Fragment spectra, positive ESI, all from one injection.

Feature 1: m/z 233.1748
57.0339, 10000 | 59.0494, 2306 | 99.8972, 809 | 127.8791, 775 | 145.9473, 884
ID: Composition C12H25O4+; not identified further. Eluted at 878 s. CE 35.
Assigned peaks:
m/z 59.0494 C3H7O+
m/z 57.0339 C3H5O+

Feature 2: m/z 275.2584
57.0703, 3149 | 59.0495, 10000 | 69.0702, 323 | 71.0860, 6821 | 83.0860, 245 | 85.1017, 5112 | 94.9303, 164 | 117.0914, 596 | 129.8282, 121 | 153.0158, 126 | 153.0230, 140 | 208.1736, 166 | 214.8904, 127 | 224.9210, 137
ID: C16H35O3+; most likely C16H34O3 as [M+H]+. No structure assigned. Eluted at 879 s. CE 35.
Chance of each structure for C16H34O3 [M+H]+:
1-(1-decoxypropan-2-yloxy)propan-2-ol, CCCCCCCCCCOCC(C)OCC(C)O, p=0.11
CC(C)CCCC(C)CCOCC(C)OCC(C)O (in silico), p=0.08
not listed, p=0.81
Assigned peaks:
m/z 117.0914 C6H13O2+
m/z 85.1017 C6H13+
m/z 71.0860 C5H11+
m/z 59.0495 C3H7O+
m/z 57.0703 C4H9+

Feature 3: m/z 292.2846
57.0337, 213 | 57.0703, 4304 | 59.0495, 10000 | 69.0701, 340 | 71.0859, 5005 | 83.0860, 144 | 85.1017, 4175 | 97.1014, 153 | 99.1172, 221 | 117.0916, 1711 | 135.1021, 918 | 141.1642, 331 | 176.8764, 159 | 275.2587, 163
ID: C16H38NO3+; most likely C16H34O3 as [M+NH4]+. No structure assigned. Eluted at 881 s. CE 35.
Assigned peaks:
m/z 135.1021 C6H15O3+
m/z 117.0916 C6H13O2+
m/z 85.1017 C6H13+
m/z 71.0859 C5H11+
m/z 59.0495 C3H7O+
m/z 57.0703 C4H9+

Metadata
Species: Vibrio cholerae
Acquired on: Thermo Fusion Orbitrap
Material: bacterial cells
Strain: N16961 background
Method: hilic pos
Sample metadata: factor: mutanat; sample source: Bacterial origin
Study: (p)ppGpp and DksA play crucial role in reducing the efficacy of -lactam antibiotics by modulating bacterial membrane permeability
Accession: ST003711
